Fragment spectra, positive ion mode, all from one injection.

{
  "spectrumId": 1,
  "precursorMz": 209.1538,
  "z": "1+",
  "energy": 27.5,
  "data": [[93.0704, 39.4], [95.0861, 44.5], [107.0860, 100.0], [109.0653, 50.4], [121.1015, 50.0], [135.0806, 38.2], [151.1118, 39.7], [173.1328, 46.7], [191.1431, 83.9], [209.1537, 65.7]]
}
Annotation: The ion is C13H21O2+. Confidence 1.00.
Peak assignments: 209.1537: C13H21O2+ (precursor) | 191.1431: C13H19O+ loss of H2O | 173.1328: C13H17+ loss of 2 H2O | 151.1118: C10H15O+ loss of C3H6O | 135.0806: C9H11O+ loss of C4H10O | 121.1015: C9H13+ loss of C4H8O2 | 109.0653: C7H9O+ | 107.0860: C8H11+ | 95.0861: C7H11+ | 93.0704: C7H9+

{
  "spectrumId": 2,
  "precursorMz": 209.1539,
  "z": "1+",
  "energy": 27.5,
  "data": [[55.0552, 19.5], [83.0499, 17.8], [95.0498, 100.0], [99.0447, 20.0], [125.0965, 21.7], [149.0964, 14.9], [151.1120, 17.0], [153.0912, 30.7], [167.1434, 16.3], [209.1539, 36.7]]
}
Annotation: The ion is C13H21O2+. Confidence 1.00.
Peak assignments: 209.1539: C13H21O2+ (precursor) | 167.1434: C11H19O+ loss of C2H2O | 153.0912: C9H13O2+ loss of C4H8 | 151.1120: C10H15O+ loss of C3H6O | 149.0964: C10H13O+ loss of C3H8O | 125.0965: C8H13O+ loss of C5H8O | 99.0447: C5H7O2+ | 95.0498: C6H7O+ | 83.0499: C5H7O+ | 55.0552: C4H7+

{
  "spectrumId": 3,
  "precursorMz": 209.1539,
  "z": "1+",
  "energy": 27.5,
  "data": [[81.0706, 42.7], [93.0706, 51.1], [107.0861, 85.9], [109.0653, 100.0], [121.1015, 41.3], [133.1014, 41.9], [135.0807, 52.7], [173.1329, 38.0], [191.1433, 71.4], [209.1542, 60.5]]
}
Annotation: The ion is C13H21O2+. Confidence 1.00.
Peak assignments: 209.1542: C13H21O2+ (precursor) | 191.1433: C13H19O+ loss of H2O | 173.1329: C13H17+ loss of 2 H2O | 135.0807: C9H11O+ loss of C4H10O | 133.1014: C10H13+ loss of C3H8O2 | 121.1015: C9H13+ loss of C4H8O2 | 109.0653: C7H9O+ | 107.0861: C8H11+ | 93.0706: C7H9+ | 81.0706: C6H9+

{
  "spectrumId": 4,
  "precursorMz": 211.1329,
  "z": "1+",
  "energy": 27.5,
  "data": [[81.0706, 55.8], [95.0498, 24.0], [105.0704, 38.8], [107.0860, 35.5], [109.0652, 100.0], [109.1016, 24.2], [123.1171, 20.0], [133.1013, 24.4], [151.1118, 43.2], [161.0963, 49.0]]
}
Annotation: Ion C12H19O3+, likely [M+H]+ of C12H18O3; structure open. Confidence 0.84.
Peak assignments: 161.0963: C11H13O+ loss of CH6O2 | 151.1118: C10H15O+ loss of C2H4O2 | 133.1013: C10H13+ loss of C2H6O3 | 123.1171: C9H15+ loss of C3H4O3 | 109.1016: C8H13+ | 109.0652: C7H9O+ | 107.0860: C8H11+ | 105.0704: C8H9+ | 95.0498: C6H7O+ | 81.0706: C6H9+
Chance of each structure for C12H18O3 [M+H]+: methyl 2-methyl-4-oxo-6-propylcyclohex-2-ene-1-carboxylate, CCCC1CC(=O)C=C(C)C1C(=O)OC: 0.05 | Jasmonic acid, CCC=CCC1C(=O)CCC1CC(=O)O: 0.04 | methyl 4,8-dimethyl-9-oxonona-3,7-dienoate, COC(=O)CC=C(C)CCC=C(C)C=O: 0.03 | none of these: 0.88

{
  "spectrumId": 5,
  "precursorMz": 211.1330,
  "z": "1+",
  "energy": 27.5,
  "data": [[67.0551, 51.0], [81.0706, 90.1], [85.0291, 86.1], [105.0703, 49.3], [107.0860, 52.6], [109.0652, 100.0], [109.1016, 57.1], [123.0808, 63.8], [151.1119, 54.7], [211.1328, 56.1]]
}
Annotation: Ion C12H19O3+, likely [M+H]+ of C12H18O3; structure open. Confidence 0.85.
Peak assignments: 211.1328: C12H19O3+ (precursor) | 151.1119: C10H15O+ loss of C2H4O2 | 123.0808: C8H11O+ loss of C4H8O2 | 109.1016: C8H13+ | 109.0652: C7H9O+ | 107.0860: C8H11+ | 105.0703: C8H9+ | 85.0291: C4H5O2+ | 81.0706: C6H9+ | 67.0551: C5H7+
Chance of each structure for C12H18O3 [M+H]+: Jasmonic acid, CCC=CCC1C(=O)CCC1CC(=O)O: 0.17 | none of these: 0.83

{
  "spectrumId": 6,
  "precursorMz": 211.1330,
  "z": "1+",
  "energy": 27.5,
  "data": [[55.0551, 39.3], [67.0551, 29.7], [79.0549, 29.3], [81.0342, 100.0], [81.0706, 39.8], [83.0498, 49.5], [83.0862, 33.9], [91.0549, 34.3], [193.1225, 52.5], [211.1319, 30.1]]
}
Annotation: The ion is C12H19O3+. Confidence 1.00.
Peak assignments: 211.1319: C12H19O3+ (precursor) | 193.1225: C12H17O2+ loss of H2O | 91.0549: C7H7+ | 83.0862: C6H11+ | 83.0498: C5H7O+ | 81.0706: C6H9+ | 81.0342: C5H5O+ | 79.0549: C6H7+ | 67.0551: C5H7+ | 55.0551: C4H7+

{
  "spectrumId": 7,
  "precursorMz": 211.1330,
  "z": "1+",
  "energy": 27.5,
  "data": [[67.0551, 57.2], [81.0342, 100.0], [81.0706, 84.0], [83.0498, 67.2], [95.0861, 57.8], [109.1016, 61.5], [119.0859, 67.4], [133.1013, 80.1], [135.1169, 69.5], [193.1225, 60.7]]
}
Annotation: The ion is C12H19O3+. Confidence 1.00.
Peak assignments: 193.1225: C12H17O2+ loss of H2O | 135.1169: C10H15+ loss of C2H4O3 | 133.1013: C10H13+ loss of C2H6O3 | 119.0859: C9H11+ loss of C3H8O3 | 109.1016: C8H13+ | 95.0861: C7H11+ | 83.0498: C5H7O+ | 81.0706: C6H9+ | 81.0342: C5H5O+ | 67.0551: C5H7+
Chance of each structure for C12H18O3 [M+H]+: 2-furan-octanoic acid, O=C(O)CCCCCCCc1ccco1: 0.47 | none of these: 0.53

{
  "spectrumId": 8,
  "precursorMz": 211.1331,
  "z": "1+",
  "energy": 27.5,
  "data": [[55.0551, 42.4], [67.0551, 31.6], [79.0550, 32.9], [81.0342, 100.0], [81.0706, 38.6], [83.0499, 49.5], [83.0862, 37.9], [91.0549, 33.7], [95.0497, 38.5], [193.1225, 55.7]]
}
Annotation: The ion is C12H19O3+. Confidence 1.00.
Peak assignments: 193.1225: C12H17O2+ loss of H2O | 95.0497: C6H7O+ | 91.0549: C7H7+ | 83.0862: C6H11+ | 83.0499: C5H7O+ | 81.0706: C6H9+ | 81.0342: C5H5O+ | 79.0550: C6H7+ | 67.0551: C5H7+ | 55.0551: C4H7+
Chance of each structure for C12H18O3 [M+H]+: 2-furan-octanoic acid, O=C(O)CCCCCCCc1ccco1: 0.47 | none of these: 0.53

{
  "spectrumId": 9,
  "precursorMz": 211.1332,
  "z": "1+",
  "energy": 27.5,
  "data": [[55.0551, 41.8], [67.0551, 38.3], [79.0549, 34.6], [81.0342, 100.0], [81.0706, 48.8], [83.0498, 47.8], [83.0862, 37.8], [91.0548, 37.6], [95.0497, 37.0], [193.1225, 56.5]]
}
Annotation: The ion is C12H19O3+. Confidence 1.00.
Peak assignments: 193.1225: C12H17O2+ loss of H2O | 95.0497: C6H7O+ | 91.0548: C7H7+ | 83.0862: C6H11+ | 83.0498: C5H7O+ | 81.0706: C6H9+ | 81.0342: C5H5O+ | 79.0549: C6H7+ | 67.0551: C5H7+ | 55.0551: C4H7+
Chance of each structure for C12H18O3 [M+H]+: 2-furan-octanoic acid, O=C(O)CCCCCCCc1ccco1: 0.47 | none of these: 0.53

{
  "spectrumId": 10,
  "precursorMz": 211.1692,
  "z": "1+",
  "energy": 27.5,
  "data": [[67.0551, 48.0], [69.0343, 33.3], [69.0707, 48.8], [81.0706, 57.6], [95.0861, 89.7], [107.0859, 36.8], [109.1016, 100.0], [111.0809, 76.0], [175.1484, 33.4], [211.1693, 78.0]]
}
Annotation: The ion is C13H23O2+. Confidence 1.00.
Peak assignments: 211.1693: C13H23O2+ (precursor) | 175.1484: C13H19+ loss of 2 H2O | 111.0809: C7H11O+ | 109.1016: C8H13+ | 107.0859: C8H11+ | 95.0861: C7H11+ | 81.0706: C6H9+ | 69.0707: C5H9+ | 69.0343: C4H5O+ | 67.0551: C5H7+

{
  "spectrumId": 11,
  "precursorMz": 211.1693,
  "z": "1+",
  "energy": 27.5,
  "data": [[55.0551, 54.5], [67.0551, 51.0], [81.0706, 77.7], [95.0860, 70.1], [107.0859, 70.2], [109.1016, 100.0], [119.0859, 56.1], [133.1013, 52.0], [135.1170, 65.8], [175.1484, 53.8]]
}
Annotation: The ion is C13H23O2+. Confidence 1.00.
Peak assignments: 175.1484: C13H19+ loss of 2 H2O | 135.1170: C10H15+ loss of C3H8O2 | 133.1013: C10H13+ loss of C3H10O2 | 109.1016: C8H13+ | 107.0859: C8H11+ | 95.0860: C7H11+ | 81.0706: C6H9+ | 67.0551: C5H7+ | 55.0551: C4H7+

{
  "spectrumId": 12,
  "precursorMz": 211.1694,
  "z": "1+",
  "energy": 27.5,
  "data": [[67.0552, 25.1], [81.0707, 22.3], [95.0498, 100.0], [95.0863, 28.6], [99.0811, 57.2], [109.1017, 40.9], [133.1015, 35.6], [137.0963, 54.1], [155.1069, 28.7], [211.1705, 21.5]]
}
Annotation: The ion is C13H23O2+. Confidence 0.99.
Peak assignments: 211.1705: C13H23O2+ (precursor) | 155.1069: C9H15O2+ loss of C4H8 | 137.0963: C9H13O+ loss of C4H10O | 133.1015: C10H13+ loss of C3H10O2 | 109.1017: C8H13+ | 99.0811: C6H11O+ | 95.0863: C7H11+ | 95.0498: C6H7O+ | 81.0707: C6H9+ | 67.0552: C5H7+

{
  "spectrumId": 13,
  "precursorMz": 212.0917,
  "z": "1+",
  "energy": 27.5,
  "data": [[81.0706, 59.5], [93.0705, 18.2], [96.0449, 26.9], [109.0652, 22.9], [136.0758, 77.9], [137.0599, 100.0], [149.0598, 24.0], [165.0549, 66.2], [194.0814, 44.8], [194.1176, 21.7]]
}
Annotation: The ion is C10H14NO4+. Confidence 1.00.
Peak assignments: 194.0814: C10H12NO3+ loss of H2O | 165.0549: C9H9O3+ loss of CH5NO | 149.0598: C9H9O2+ loss of CH5NO2 | 137.0599: C8H9O2+ loss of C2H5NO2 | 136.0758: C8H10NO+ loss of C2H4O3 | 109.0652: C7H9O+ | 96.0449: C5H6NO+ | 93.0705: C7H9+ | 81.0706: C6H9+

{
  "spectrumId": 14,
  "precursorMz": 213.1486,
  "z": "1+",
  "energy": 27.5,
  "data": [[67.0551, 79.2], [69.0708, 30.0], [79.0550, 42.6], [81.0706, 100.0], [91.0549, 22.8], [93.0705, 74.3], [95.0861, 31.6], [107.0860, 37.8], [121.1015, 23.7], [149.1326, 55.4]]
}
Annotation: The ion is C12H21O3+. Confidence 1.00.
Peak assignments: 149.1326: C11H17+ loss of CH2O2 + H2O | 121.1015: C9H13+ loss of C3H8O3 | 107.0860: C8H11+ | 95.0861: C7H11+ | 93.0705: C7H9+ | 91.0549: C7H7+ | 81.0706: C6H9+ | 79.0550: C6H7+ | 69.0708: C5H9+ | 67.0551: C5H7+
Chance of each structure for C12H22O4 [M+H-H2O]+: Dodecanedioic acid, O=C(O)CCCCCCCCCCC(=O)O: 0.13 | none of these: 0.87

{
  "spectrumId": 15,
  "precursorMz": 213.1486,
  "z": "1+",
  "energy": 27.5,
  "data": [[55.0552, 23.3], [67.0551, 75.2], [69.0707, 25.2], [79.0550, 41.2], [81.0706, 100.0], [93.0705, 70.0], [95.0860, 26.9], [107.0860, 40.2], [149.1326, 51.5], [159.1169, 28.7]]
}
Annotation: The ion is C12H21O3+. Confidence 1.00.
Peak assignments: 159.1169: C12H15+ loss of 3 H2O | 149.1326: C11H17+ loss of CH2O2 + H2O | 107.0860: C8H11+ | 95.0860: C7H11+ | 93.0705: C7H9+ | 81.0706: C6H9+ | 79.0550: C6H7+ | 69.0707: C5H9+ | 67.0551: C5H7+ | 55.0552: C4H7+
Chance of each structure for C12H22O4 [M+H-H2O]+: Dodecanedioic acid, O=C(O)CCCCCCCCCCC(=O)O: 0.13 | none of these: 0.87

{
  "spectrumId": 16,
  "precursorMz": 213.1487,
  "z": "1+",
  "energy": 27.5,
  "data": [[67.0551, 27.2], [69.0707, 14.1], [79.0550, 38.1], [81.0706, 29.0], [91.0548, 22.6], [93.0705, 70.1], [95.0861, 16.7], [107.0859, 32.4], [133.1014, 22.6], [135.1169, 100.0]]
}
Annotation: The ion is C12H21O3+. Confidence 1.00.
Peak assignments: 135.1169: C10H15+ loss of C2H6O3 | 133.1014: C10H13+ loss of C2H8O3 | 107.0859: C8H11+ | 95.0861: C7H11+ | 93.0705: C7H9+ | 91.0548: C7H7+ | 81.0706: C6H9+ | 79.0550: C6H7+ | 69.0707: C5H9+ | 67.0551: C5H7+

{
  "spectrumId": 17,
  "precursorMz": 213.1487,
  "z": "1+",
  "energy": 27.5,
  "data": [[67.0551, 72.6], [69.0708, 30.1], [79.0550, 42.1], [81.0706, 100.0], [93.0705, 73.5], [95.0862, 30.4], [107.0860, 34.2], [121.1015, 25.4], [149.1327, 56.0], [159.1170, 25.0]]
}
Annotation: The ion is C12H21O3+. Confidence 1.00.
Peak assignments: 159.1170: C12H15+ loss of 3 H2O | 149.1327: C11H17+ loss of CH2O2 + H2O | 121.1015: C9H13+ loss of C3H8O3 | 107.0860: C8H11+ | 95.0862: C7H11+ | 93.0705: C7H9+ | 81.0706: C6H9+ | 79.0550: C6H7+ | 69.0708: C5H9+ | 67.0551: C5H7+
Chance of each structure for C12H22O4 [M+H-H2O]+: Dodecanedioic acid, O=C(O)CCCCCCCCCCC(=O)O: 0.13 | none of these: 0.87

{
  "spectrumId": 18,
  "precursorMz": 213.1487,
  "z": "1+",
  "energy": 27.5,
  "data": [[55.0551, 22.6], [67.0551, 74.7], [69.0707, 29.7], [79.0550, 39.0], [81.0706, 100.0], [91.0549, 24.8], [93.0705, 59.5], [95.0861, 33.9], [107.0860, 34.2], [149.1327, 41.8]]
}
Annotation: The ion is C12H21O3+. Confidence 1.00.
Peak assignments: 149.1327: C11H17+ loss of CH2O2 + H2O | 107.0860: C8H11+ | 95.0861: C7H11+ | 93.0705: C7H9+ | 91.0549: C7H7+ | 81.0706: C6H9+ | 79.0550: C6H7+ | 69.0707: C5H9+ | 67.0551: C5H7+ | 55.0551: C4H7+
Chance of each structure for C12H22O4 [M+H-H2O]+: Dodecanedioic acid, O=C(O)CCCCCCCCCCC(=O)O: 0.13 | none of these: 0.87

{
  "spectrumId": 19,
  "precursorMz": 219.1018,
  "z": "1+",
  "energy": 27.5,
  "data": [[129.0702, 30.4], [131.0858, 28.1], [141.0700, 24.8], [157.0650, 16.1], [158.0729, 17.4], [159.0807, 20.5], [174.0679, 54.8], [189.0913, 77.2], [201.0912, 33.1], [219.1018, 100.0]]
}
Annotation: The ion is C13H15O3+. Confidence 1.00.
Peak assignments: 219.1018: C13H15O3+ (precursor) | 201.0912: C13H13O2+ loss of H2O | 189.0913: C12H13O2+ loss of CH2O | 174.0679: C11H10O2+• | 159.0807: C11H11O+ loss of C2H4O2 | 158.0729: C11H10O+• | 157.0650: C11H9O+ loss of C2H6O2 | 141.0700: C11H9+ loss of C2H6O3 | 131.0858: C10H11+ loss of C3H4O3 | 129.0702: C10H9+ loss of C3H6O3

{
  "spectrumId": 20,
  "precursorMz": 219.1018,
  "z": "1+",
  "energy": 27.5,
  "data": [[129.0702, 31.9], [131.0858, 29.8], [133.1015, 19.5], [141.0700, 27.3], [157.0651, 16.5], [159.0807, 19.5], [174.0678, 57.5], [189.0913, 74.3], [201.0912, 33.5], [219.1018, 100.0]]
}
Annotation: The ion is C13H15O3+. Confidence 1.00.
Peak assignments: 219.1018: C13H15O3+ (precursor) | 201.0912: C13H13O2+ loss of H2O | 189.0913: C12H13O2+ loss of CH2O | 174.0678: C11H10O2+• | 159.0807: C11H11O+ loss of C2H4O2 | 157.0651: C11H9O+ loss of C2H6O2 | 141.0700: C11H9+ loss of C2H6O3 | 133.1015: C10H13+ loss of C3H2O3 | 131.0858: C10H11+ loss of C3H4O3 | 129.0702: C10H9+ loss of C3H6O3

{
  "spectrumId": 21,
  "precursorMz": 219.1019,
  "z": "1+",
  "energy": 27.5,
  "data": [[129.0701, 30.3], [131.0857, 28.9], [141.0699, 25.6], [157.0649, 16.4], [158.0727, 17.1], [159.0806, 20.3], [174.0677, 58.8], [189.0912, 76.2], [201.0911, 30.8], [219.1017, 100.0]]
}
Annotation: The ion is C13H15O3+. Confidence 1.00.
Peak assignments: 219.1017: C13H15O3+ (precursor) | 201.0911: C13H13O2+ loss of H2O | 189.0912: C12H13O2+ loss of CH2O | 174.0677: C11H10O2+• | 159.0806: C11H11O+ loss of C2H4O2 | 158.0727: C11H10O+• | 157.0649: C11H9O+ loss of C2H6O2 | 141.0699: C11H9+ loss of C2H6O3 | 131.0857: C10H11+ loss of C3H4O3 | 129.0701: C10H9+ loss of C3H6O3

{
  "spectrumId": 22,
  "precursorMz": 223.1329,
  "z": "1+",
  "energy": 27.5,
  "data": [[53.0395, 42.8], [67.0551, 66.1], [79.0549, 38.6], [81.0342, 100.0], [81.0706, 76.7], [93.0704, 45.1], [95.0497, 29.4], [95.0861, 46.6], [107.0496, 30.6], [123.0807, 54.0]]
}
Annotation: The ion is C13H19O3+. Confidence 1.00.
Peak assignments: 123.0807: C8H11O+ | 107.0496: C7H7O+ | 95.0861: C7H11+ | 95.0497: C6H7O+ | 93.0704: C7H9+ | 81.0706: C6H9+ | 81.0342: C5H5O+ | 79.0549: C6H7+ | 67.0551: C5H7+ | 53.0395: C4H5+

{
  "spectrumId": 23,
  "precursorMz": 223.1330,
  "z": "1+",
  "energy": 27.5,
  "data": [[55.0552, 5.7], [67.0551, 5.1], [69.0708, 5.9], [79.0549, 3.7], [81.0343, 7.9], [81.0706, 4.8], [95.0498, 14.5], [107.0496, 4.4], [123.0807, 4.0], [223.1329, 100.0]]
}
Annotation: The ion is C13H19O3+. Confidence 0.99.
Peak assignments: 223.1329: C13H19O3+ (precursor) | 123.0807: C8H11O+ | 107.0496: C7H7O+ | 95.0498: C6H7O+ | 81.0706: C6H9+ | 81.0343: C5H5O+ | 79.0549: C6H7+ | 69.0708: C5H9+ | 67.0551: C5H7+ | 55.0552: C4H7+

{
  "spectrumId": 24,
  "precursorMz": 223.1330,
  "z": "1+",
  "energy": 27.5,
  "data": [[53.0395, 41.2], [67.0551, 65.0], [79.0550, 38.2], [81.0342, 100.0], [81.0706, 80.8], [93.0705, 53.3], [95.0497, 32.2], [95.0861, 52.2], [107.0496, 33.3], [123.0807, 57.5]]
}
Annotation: The ion is C13H19O3+. Confidence 1.00.
Peak assignments: 123.0807: C8H11O+ | 107.0496: C7H7O+ | 95.0861: C7H11+ | 95.0497: C6H7O+ | 93.0705: C7H9+ | 81.0706: C6H9+ | 81.0342: C5H5O+ | 79.0550: C6H7+ | 67.0551: C5H7+ | 53.0395: C4H5+

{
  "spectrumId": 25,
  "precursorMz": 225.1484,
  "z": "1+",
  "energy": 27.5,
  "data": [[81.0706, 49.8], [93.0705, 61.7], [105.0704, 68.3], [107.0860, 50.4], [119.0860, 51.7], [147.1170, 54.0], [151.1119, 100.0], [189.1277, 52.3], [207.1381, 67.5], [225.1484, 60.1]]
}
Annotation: Ion C13H21O3+, likely [M+H]+ of C13H20O3; structure open. Confidence 0.87.
Peak assignments: 225.1484: C13H21O3+ (precursor) | 207.1381: C13H19O2+ loss of H2O | 189.1277: C13H17O+ loss of 2 H2O | 151.1119: C10H15O+ loss of C3H6O2 | 147.1170: C11H15+ loss of C2H6O3 | 119.0860: C9H11+ | 107.0860: C8H11+ | 105.0704: C8H9+ | 93.0705: C7H9+ | 81.0706: C6H9+

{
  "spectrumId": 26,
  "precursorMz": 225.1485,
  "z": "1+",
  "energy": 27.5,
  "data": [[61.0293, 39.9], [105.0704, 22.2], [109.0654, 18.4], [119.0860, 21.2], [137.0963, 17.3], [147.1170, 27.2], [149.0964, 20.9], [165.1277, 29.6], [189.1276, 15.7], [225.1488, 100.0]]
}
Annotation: Ion C13H21O3+, likely [M+H]+ of C13H20O3; structure open. Confidence 0.95.
Peak assignments: 225.1488: C13H21O3+ (precursor) | 189.1276: C13H17O+ loss of 2 H2O | 165.1277: C11H17O+ loss of C2H4O2 | 149.0964: C10H13O+ loss of C3H8O2 | 147.1170: C11H15+ loss of C2H6O3 | 137.0963: C9H13O+ loss of C4H8O2 | 119.0860: C9H11+ | 109.0654: C7H9O+ | 105.0704: C8H9+ | 61.0293: C2H5O2+
Chance of each structure for C13H20O3 [M+H]+: CC1=CC(=O)CC(C)(C)C1C=CC(O)CO: 0.10 | none of these: 0.90

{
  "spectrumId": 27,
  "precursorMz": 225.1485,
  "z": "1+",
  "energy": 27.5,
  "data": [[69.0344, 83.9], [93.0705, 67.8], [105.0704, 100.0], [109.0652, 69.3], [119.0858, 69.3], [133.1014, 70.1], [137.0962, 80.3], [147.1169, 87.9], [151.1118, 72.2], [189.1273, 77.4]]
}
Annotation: Ion C13H21O3+, likely [M+H]+ of C13H20O3; structure open. Confidence 0.98.
Peak assignments: 189.1273: C13H17O+ loss of 2 H2O | 151.1118: C10H15O+ loss of C3H6O2 | 147.1169: C11H15+ loss of C2H6O3 | 137.0962: C9H13O+ loss of C4H8O2 | 133.1014: C10H13+ loss of C3H8O3 | 119.0858: C9H11+ | 109.0652: C7H9O+ | 105.0704: C8H9+ | 93.0705: C7H9+ | 69.0344: C4H5O+

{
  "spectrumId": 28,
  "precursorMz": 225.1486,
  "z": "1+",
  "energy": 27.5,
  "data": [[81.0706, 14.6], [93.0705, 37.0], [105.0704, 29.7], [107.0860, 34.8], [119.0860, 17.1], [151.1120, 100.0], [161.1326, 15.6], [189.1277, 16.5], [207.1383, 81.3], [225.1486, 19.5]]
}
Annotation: Ion C13H21O3+, likely [M+H]+ of C13H20O3; structure open. Confidence 0.89.
Peak assignments: 225.1486: C13H21O3+ (precursor) | 207.1383: C13H19O2+ loss of H2O | 189.1277: C13H17O+ loss of 2 H2O | 161.1326: C12H17+ loss of CH2O2 + H2O | 151.1120: C10H15O+ loss of C3H6O2 | 119.0860: C9H11+ | 107.0860: C8H11+ | 105.0704: C8H9+ | 93.0705: C7H9+ | 81.0706: C6H9+

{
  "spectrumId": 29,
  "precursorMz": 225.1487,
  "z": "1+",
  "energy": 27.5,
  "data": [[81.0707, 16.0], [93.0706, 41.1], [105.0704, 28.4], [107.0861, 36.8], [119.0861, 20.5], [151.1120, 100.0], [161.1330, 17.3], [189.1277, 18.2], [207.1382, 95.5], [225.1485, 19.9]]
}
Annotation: Ion C13H21O3+, likely [M+H]+ of C13H20O3; structure open. Confidence 0.89.
Peak assignments: 225.1485: C13H21O3+ (precursor) | 207.1382: C13H19O2+ loss of H2O | 189.1277: C13H17O+ loss of 2 H2O | 161.1330: C12H17+ loss of CH2O2 + H2O | 151.1120: C10H15O+ loss of C3H6O2 | 119.0861: C9H11+ | 107.0861: C8H11+ | 105.0704: C8H9+ | 93.0706: C7H9+ | 81.0707: C6H9+

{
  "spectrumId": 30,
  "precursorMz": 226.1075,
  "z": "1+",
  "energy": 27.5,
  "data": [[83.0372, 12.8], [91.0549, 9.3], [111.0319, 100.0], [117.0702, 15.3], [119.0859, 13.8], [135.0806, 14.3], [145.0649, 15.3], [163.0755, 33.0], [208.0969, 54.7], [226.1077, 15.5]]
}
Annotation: Ion C11H16NO4+, likely [M+H]+ of C11H15NO4; structure open. Confidence 0.84.
Peak assignments: 226.1077: C11H16NO4+ (precursor) | 208.0969: C11H14NO3+ loss of H2O | 163.0755: C10H11O2+ loss of CH5NO2 | 145.0649: C10H9O+ loss of CH7NO3 | 135.0806: C9H11O+ loss of C2H5NO3 | 119.0859: C9H11+ | 117.0702: C9H9+ | 111.0319: C5H5NO2+• | 91.0549: C7H7+

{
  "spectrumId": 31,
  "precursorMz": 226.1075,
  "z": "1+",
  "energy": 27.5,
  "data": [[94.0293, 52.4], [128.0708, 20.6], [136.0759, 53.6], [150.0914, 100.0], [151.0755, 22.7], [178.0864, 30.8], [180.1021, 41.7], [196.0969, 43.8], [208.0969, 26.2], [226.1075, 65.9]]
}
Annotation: Ion C11H16NO4+, likely [M+H]+ of C11H15NO4; structure open. Confidence 0.84.
Peak assignments: 226.1075: C11H16NO4+ (precursor) | 208.0969: C11H14NO3+ loss of H2O | 196.0969: C10H14NO3+ loss of CH2O | 180.1021: C10H14NO2+ loss of CH2O2 | 178.0864: C10H12NO2+ loss of CH4O2 | 151.0755: C9H11O2+ loss of C2H5NO2 | 150.0914: C9H12NO+ loss of C2H4O3 | 136.0759: C8H10NO+ loss of C3H6O3 | 128.0708: C6H10NO2+ loss of C5H6O2 | 94.0293: C5H4NO+

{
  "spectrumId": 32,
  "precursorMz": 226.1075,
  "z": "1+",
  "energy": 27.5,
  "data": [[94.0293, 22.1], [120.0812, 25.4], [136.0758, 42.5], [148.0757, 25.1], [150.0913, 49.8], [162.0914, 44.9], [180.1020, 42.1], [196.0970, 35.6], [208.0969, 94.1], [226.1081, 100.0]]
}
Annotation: Ion C11H16NO4+, likely [M+H]+ of C11H15NO4; structure open. Confidence 0.81.
Peak assignments: 226.1081: C11H16NO4+ (precursor) | 208.0969: C11H14NO3+ loss of H2O | 196.0970: C10H14NO3+ loss of CH2O | 180.1020: C10H14NO2+ loss of CH2O2 | 162.0914: C10H12NO+ loss of CH2O2 + H2O | 150.0913: C9H12NO+ loss of C2H4O3 | 148.0757: C9H10NO+ loss of C2H6O3 | 136.0758: C8H10NO+ loss of C3H6O3 | 120.0812: C8H10N+ | 94.0293: C5H4NO+

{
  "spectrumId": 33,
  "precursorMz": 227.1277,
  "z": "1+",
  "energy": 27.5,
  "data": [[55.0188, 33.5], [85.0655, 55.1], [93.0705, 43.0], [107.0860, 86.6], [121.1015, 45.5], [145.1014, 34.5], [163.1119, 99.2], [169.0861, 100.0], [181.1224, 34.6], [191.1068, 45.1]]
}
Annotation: Ion C12H19O4+, likely [M+H]+ of C12H18O4; structure open. Confidence 0.91.
Peak assignments: 191.1068: C12H15O2+ loss of 2 H2O | 181.1224: C11H17O2+ loss of CH2O2 | 169.0861: C9H13O3+ loss of C3H6O | 163.1119: C11H15O+ loss of CH2O2 + H2O | 145.1014: C11H13+ loss of CH6O4 | 121.1015: C9H13+ | 107.0860: C8H11+ | 93.0705: C7H9+ | 85.0655: C5H9O+ | 55.0188: C3H3O+

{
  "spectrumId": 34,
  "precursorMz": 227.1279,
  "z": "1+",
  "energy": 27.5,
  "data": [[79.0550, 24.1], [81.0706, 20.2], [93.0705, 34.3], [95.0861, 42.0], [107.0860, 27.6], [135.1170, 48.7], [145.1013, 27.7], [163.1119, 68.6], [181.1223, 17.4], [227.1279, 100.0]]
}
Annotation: Ion C12H19O4+, likely [M+H]+ of C12H18O4; structure open. Confidence 0.91.
Peak assignments: 227.1279: C12H19O4+ (precursor) | 181.1223: C11H17O2+ loss of CH2O2 | 163.1119: C11H15O+ loss of CH2O2 + H2O | 145.1013: C11H13+ loss of CH6O4 | 135.1170: C10H15+ loss of C2H4O4 | 107.0860: C8H11+ | 95.0861: C7H11+ | 93.0705: C7H9+ | 81.0706: C6H9+ | 79.0550: C6H7+

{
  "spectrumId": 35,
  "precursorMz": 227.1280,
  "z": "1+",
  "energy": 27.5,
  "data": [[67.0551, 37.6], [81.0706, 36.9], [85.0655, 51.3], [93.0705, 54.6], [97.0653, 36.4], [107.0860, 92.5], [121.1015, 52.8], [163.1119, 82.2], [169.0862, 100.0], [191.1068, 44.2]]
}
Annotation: Ion C12H19O4+, likely [M+H]+ of C12H18O4; structure open. Confidence 0.90.
Peak assignments: 191.1068: C12H15O2+ loss of 2 H2O | 169.0862: C9H13O3+ loss of C3H6O | 163.1119: C11H15O+ loss of CH2O2 + H2O | 121.1015: C9H13+ | 107.0860: C8H11+ | 97.0653: C6H9O+ | 93.0705: C7H9+ | 85.0655: C5H9O+ | 81.0706: C6H9+ | 67.0551: C5H7+

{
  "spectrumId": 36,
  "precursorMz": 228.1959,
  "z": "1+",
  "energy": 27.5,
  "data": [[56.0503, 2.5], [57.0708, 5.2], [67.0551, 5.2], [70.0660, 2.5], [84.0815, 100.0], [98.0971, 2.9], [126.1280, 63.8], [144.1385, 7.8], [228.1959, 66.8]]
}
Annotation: Ion C13H26NO2+, likely [M+H]+ of C13H25NO2; structure open. Confidence 0.99.
Peak assignments: 228.1959: C13H26NO2+ (precursor) | 144.1385: C8H18NO+ loss of C5H8O | 126.1280: C8H16N+ | 84.0815: C5H10N+ | 67.0551: C5H7+ | 57.0708: C4H9+

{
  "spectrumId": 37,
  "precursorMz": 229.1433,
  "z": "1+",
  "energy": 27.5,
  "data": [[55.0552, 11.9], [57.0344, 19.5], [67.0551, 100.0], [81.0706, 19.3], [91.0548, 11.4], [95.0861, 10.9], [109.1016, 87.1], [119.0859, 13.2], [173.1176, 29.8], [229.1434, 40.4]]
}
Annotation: Ion C12H21O4+, likely [M+H]+ of C12H20O4; structure open. Confidence 0.94.
Peak assignments: 229.1434: C12H21O4+ (precursor) | 173.1176: C9H17O3+ loss of C3H4O | 119.0859: C9H11+ | 109.1016: C8H13+ | 95.0861: C7H11+ | 91.0548: C7H7+ | 81.0706: C6H9+ | 67.0551: C5H7+ | 57.0344: C3H5O+ | 55.0552: C4H7+

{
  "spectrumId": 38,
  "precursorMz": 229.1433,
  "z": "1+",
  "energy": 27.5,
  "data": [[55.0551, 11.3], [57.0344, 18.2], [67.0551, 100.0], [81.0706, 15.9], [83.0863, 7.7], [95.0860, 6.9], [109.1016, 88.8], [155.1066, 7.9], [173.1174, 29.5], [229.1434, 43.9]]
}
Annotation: Ion C12H21O4+, likely [M+H]+ of C12H20O4; structure open. Confidence 0.96.
Peak assignments: 229.1434: C12H21O4+ (precursor) | 173.1174: C9H17O3+ loss of C3H4O | 155.1066: C9H15O2+ loss of C3H6O2 | 109.1016: C8H13+ | 95.0860: C7H11+ | 83.0863: C6H11+ | 81.0706: C6H9+ | 67.0551: C5H7+ | 57.0344: C3H5O+ | 55.0551: C4H7+

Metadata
Source given for the study: Sedum alfredii
Instrument: Q Exactive
Data set: Reference metabolome of Sedum alfredii, several tissues, redundant spectra removed
